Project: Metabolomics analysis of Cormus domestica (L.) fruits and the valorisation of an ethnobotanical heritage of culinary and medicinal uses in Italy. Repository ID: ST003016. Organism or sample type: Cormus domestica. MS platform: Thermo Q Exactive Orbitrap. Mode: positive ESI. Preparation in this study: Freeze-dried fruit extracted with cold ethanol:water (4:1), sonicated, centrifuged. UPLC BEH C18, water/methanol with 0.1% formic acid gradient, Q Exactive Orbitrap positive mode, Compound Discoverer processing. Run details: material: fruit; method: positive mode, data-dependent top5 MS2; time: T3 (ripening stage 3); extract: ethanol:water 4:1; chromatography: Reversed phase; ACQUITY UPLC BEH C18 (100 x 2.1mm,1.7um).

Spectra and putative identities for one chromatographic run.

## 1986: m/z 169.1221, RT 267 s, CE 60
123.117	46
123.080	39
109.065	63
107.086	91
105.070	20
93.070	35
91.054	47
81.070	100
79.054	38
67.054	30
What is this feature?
Formula only (level 4): ion C10H17O2+; adduct uncertain.
Peak assignments: m/z 67.054 C5H7+; m/z 79.054 C6H7+ loss of C4H10O2; m/z 81.070 C6H9+ loss of C4H8O2; m/z 91.054 C7H7+ loss of C3H10O2; m/z 93.070 C7H9+ loss of C3H8O2; m/z 105.070 C8H9+ loss of C2H8O2; m/z 107.086 C8H11+ loss of C2H6O2; m/z 109.065 C7H9O+ loss of C3H8O; m/z 123.080 C8H11O+ loss of C2H6O; m/z 123.117 C9H15+ loss of CH2O2

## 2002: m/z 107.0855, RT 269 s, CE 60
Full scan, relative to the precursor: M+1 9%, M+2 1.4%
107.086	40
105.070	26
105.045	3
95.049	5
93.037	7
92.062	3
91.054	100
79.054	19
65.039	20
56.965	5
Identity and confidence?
Ion formula C8H11+; adduct and structure open. (p = 1.00).
Peak assignments: m/z 65.039 C5H5+ loss of C3H6; m/z 79.054 C6H7+ loss of C2H4; m/z 91.054 C7H7+ loss of CH4; m/z 107.086 C8H11+ (precursor)
Candidates for C8H12O [M+H-H2O]+, with the chance of each: 2,5-dimethylcyclohexa-2,4-dien-1-ol, CC1=CC=C(C)C(O)C1: 0.07; 1,5-dimethylcyclohexa-2,4-dien-1-ol, CC1=CC=CC(C)(O)C1: 0.06; 1,4-dimethylcyclohexa-2,4-dien-1-ol, CC1=CCC(C)(O)C=C1: 0.05; none of these: 0.82

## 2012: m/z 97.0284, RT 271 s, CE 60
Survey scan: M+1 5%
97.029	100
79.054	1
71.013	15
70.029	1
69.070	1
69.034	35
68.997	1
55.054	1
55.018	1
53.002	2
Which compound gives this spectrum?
Ion formula C5H5O2+; adduct and structure open. (p = 1.00).
Peak assignments: m/z 53.002 C3HO+ loss of C2H4O; m/z 69.034 C4H5O+ loss of CO; m/z 71.013 C3H3O2+ loss of C2H2; m/z 97.029 C5H5O2+ (precursor)

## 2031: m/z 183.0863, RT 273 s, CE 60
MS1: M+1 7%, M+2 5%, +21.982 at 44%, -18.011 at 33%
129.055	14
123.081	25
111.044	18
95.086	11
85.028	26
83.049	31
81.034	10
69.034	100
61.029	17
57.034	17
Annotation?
Formula C6H14O6, ion [M+H]+. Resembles Mannitol (OCC(O)C(O)C(O)C(O)CO) but not peak for peak; possibly an isomer.
Peak assignments: m/z 57.034 C3H5O+; m/z 61.029 C2H5O2+; m/z 69.034 C4H5O+; m/z 81.034 C5H5O+; m/z 83.049 C5H7O+; m/z 85.028 C4H5O2+ loss of C2H10O4; m/z 111.044 C6H7O2+ loss of H8O4; m/z 129.055 C6H9O3+ loss of 3 H2O

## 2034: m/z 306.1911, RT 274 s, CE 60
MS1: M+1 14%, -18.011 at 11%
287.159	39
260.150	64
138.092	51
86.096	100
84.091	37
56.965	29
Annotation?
Ion formula C14H28NO6+; adduct and structure open. (p = 0.96).
Peak assignments: m/z 86.096 C5H12N+; m/z 138.092 C8H12NO+; m/z 260.150 C12H22NO5+ loss of C2H6O
Candidates for C14H27NO6 [M+H]+, with the chance of each: amiprilose, CN(C)CCCOC1C(C(O)CO)OC2OC(C)(C)OC21: 0.47; none of these: 0.53

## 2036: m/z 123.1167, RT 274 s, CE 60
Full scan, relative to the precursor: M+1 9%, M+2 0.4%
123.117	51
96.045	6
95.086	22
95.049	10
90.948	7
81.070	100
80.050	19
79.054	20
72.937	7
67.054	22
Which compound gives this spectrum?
Ion formula C9H15+; adduct and structure open. (p = 1.00).
Peak assignments: m/z 67.054 C5H7+ loss of C4H8; m/z 79.054 C6H7+ loss of C3H8; m/z 81.070 C6H9+ loss of C3H6; m/z 95.086 C7H11+ loss of C2H4; m/z 123.117 C9H15+ (precursor)

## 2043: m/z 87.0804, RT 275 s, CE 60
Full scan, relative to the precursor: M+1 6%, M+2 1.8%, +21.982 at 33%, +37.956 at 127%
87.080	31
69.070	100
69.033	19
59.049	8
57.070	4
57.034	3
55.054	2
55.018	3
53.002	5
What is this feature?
Likely formula C5H10O ([M+H]+, ion C5H11O+). (p = 0.99).
Peak assignments: m/z 57.070 C4H9+ loss of CH2O; m/z 59.049 C3H7O+ loss of C2H4; m/z 69.070 C5H9+ loss of H2O; m/z 87.080 C5H11O+ (precursor)
Candidates for C5H10O [M+H]+, with the chance of each: Cyclopentanol, OC1CCCC1: 0.25; 2-Methyltetrahydrofuran, CC1CCCO1: 0.05; Isoprenol, C=C(C)CCO: 0.04; Tetrahydropyran, C1CCOCC1: 0.03; none of these: 0.63

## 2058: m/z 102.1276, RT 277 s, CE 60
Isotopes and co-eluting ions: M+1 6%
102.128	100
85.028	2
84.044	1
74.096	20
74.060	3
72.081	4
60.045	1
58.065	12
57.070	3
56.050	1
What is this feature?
Ion formula C6H16N+; adduct and structure open. Likely class: Organonitrogen compounds. (p = 1.00).
Peak assignments: m/z 57.070 C4H9+ loss of C2H7N; m/z 58.065 C3H8N+ loss of C3H8; m/z 72.081 C4H10N+ loss of C2H6; m/z 74.096 C4H12N+ loss of C2H4; m/z 102.128 C6H16N+ (precursor)

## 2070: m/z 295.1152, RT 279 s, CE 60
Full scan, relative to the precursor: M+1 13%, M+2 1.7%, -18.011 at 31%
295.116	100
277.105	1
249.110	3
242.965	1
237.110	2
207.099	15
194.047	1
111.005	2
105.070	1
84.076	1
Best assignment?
Likely formula C13H20O6 ([M+Na]+, ion C13H20NaO6+). (p = 0.96).
Peak assignments: m/z 105.070 C8H9+; m/z 111.005 C3H4NaO3+; m/z 207.099 C10H16NaO3+ loss of C3H4O3; m/z 237.110 C11H18NaO4+ loss of C2H2O2; m/z 249.110 C12H18NaO4+ loss of CH2O2; m/z 277.105 C13H18NaO5+ loss of H2O; m/z 295.116 C13H20NaO6+ (precursor)

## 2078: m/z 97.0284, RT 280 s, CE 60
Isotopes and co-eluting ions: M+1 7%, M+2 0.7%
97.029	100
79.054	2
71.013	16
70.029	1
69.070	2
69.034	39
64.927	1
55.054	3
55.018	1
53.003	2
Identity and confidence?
Ion formula C5H5O2+; adduct and structure open. (p = 1.00).
Peak assignments: m/z 53.003 C3HO+ loss of C2H4O; m/z 69.034 C4H5O+ loss of CO; m/z 71.013 C3H3O2+ loss of C2H2; m/z 97.029 C5H5O2+ (precursor)

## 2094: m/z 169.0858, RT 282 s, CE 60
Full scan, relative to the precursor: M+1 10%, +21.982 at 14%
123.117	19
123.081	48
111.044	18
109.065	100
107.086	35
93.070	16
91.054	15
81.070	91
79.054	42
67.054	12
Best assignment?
Likely formula C9H12O3 ([M+H]+, ion C9H13O3+). (p = 0.78).
Peak assignments: m/z 67.054 C5H7+; m/z 79.054 C6H7+ loss of C3H6O3; m/z 81.070 C6H9+ loss of C3H4O3; m/z 91.054 C7H7+ loss of C2H6O3; m/z 93.070 C7H9+ loss of C2H4O3; m/z 107.086 C8H11+ loss of CH2O3; m/z 109.065 C7H9O+ loss of C2H4O2; m/z 111.044 C6H7O2+ loss of C3H6O; m/z 123.081 C8H11O+ loss of CH2O2
Candidates for C9H12O3 [M+H]+, with the chance of each: 3-methyl-2-(3-oxobutyl)-2H-furan-5-one, CC(=O)CCC1OC(=O)C=C1C: 0.26; 3,5-dimethyl-5-(2-oxopropyl)furan-2-one, CC(=O)CC1(C)C=C(C)C(=O)O1: 0.14; CC(=O)CCC1=C(C)COC1=O (in silico): 0.05; none of these: 0.55

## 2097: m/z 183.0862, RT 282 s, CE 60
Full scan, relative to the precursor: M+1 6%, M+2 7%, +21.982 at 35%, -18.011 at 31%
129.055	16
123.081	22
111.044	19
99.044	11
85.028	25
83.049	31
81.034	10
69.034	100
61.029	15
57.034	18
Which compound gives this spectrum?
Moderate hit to Mannitol, OCC(O)C(O)C(O)C(O)CO; C6H14O6 as [M+H]+. The formula is firmer than the structure.
Peak assignments: m/z 57.034 C3H5O+; m/z 61.029 C2H5O2+; m/z 69.034 C4H5O+; m/z 81.034 C5H5O+; m/z 83.049 C5H7O+; m/z 85.028 C4H5O2+ loss of C2H10O4; m/z 99.044 C5H7O2+ loss of CH8O4; m/z 111.044 C6H7O2+ loss of H8O4; m/z 129.055 C6H9O3+ loss of 3 H2O

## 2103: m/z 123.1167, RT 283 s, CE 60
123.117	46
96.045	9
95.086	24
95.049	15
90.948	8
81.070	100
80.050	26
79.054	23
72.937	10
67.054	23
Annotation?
Ion formula C9H15+; adduct and structure open. May be an in-source fragment. (p = 1.00).
Peak assignments: m/z 67.054 C5H7+ loss of C4H8; m/z 79.054 C6H7+ loss of C3H8; m/z 81.070 C6H9+ loss of C3H6; m/z 95.086 C7H11+ loss of C2H4; m/z 123.117 C9H15+ (precursor)

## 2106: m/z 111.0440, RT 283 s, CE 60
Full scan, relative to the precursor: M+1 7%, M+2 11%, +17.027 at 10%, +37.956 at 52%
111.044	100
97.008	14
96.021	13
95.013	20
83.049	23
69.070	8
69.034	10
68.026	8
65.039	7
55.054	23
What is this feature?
Ion formula C6H7O2+; adduct and structure open. (p = 1.00).
Peak assignments: m/z 55.054 C4H7+ loss of C2O2; m/z 65.039 C5H5+ loss of CH2O2; m/z 69.034 C4H5O+ loss of C2H2O; m/z 83.049 C5H7O+ loss of CO; m/z 95.013 C5H3O2+ loss of CH4; m/z 96.021 C5H4O2+•; m/z 111.044 C6H7O2+ (precursor)

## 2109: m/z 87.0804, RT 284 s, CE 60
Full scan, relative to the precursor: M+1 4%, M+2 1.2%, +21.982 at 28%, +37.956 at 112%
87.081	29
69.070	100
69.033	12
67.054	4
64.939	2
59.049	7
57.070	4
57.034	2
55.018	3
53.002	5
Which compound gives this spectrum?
Likely formula C5H10O ([M+H]+, ion C5H11O+). (p = 0.99).
Peak assignments: m/z 59.049 C3H7O+ loss of C2H4; m/z 69.070 C5H9+ loss of H2O; m/z 87.081 C5H11O+ (precursor)
Candidates for C5H10O [M+H]+, with the chance of each: Cyclopentanol, OC1CCCC1: 0.25; 2-Methyltetrahydrofuran, CC1CCCO1: 0.05; Isoprenol, C=C(C)CCO: 0.04; Tetrahydropyran, C1CCOCC1: 0.03; none of these: 0.63

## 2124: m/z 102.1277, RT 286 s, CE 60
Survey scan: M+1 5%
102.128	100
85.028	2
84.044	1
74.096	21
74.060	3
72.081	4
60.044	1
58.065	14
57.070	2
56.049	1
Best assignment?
Likely formula C6H15N ([M+H]+, ion C6H16N+). (p = 0.90).
Peak assignments: m/z 57.070 C4H9+ loss of C2H7N; m/z 58.065 C3H8N+ loss of C3H8; m/z 72.081 C4H10N+ loss of C2H6; m/z 74.096 C4H12N+ loss of C2H4; m/z 102.128 C6H16N+ (precursor)
Candidates for C6H15N [M+H]+, with the chance of each: Triethylamine, CCN(CC)CC: 0.56; none of these: 0.44

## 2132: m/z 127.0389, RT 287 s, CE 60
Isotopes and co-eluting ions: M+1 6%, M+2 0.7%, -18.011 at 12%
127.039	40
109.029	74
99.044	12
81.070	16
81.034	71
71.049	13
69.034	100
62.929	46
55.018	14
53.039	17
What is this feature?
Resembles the [M+H-H2O]+ spectrum of Monomethyl glutaric acid (COC(=O)CCCC(=O)O, m/z 129.0546); the precursor differs by -H2. That gives C6H7O3+. Treat the relationship as a lead only.
Peak assignments: m/z 53.039 C4H5+ loss of C2H2O3; m/z 55.018 C3H3O+ loss of C3H4O2; m/z 69.034 C4H5O+ loss of C2H2O2; m/z 71.049 C4H7O+ loss of C2O2; m/z 81.034 C5H5O+ loss of CH2O2; m/z 99.044 C5H7O2+ loss of CO; m/z 109.029 C6H5O2+ loss of H2O; m/z 127.039 C6H7O3+ (precursor)

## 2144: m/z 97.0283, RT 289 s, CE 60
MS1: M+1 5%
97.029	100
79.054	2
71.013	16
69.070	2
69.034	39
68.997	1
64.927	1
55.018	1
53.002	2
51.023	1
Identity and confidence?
Ion formula C5H5O2+; adduct and structure open. (p = 1.00).
Peak assignments: m/z 53.002 C3HO+ loss of C2H4O; m/z 69.034 C4H5O+ loss of CO; m/z 71.013 C3H3O2+ loss of C2H2; m/z 97.029 C5H5O2+ (precursor)

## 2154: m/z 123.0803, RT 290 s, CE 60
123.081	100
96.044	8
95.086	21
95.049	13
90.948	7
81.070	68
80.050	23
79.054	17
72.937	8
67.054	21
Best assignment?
Likely formula C8H10O ([M+H]+, ion C8H11O+). (p = 0.93).
Peak assignments: m/z 67.054 C5H7+ loss of C3H4O; m/z 79.054 C6H7+ loss of C2H4O; m/z 81.070 C6H9+ loss of C2H2O; m/z 95.049 C6H7O+ loss of C2H4; m/z 95.086 C7H11+ loss of CO; m/z 123.081 C8H11O+ (precursor)
Candidates for C8H10O [M+H]+, with the chance of each: 3,4-Xylenol, Cc1ccc(O)cc1C: 0.06; 2-Methylbenzyl alcohol, Cc1ccccc1CO: 0.04; 2,4-dimethylphenol, Cc1ccc(O)c(C)c1: 0.04; 4-Ethylphenol, CCc1ccc(O)cc1: 0.04; 2,6-Xylenol, Cc1cccc(C)c1O: 0.04; none of these: 0.78

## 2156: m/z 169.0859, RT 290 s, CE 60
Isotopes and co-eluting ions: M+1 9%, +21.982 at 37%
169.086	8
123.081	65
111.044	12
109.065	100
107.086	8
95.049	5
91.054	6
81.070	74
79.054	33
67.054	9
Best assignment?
Ion formula C9H13O3+; adduct and structure open. (p = 1.00).
Peak assignments: m/z 67.054 C5H7+; m/z 79.054 C6H7+ loss of C3H6O3; m/z 81.070 C6H9+ loss of C3H4O3; m/z 91.054 C7H7+ loss of C2H6O3; m/z 95.049 C6H7O+ loss of C3H6O2; m/z 107.086 C8H11+ loss of CH2O3; m/z 109.065 C7H9O+ loss of C2H4O2; m/z 111.044 C6H7O2+ loss of C3H6O; m/z 123.081 C8H11O+ loss of CH2O2; m/z 169.086 C9H13O3+ (precursor)
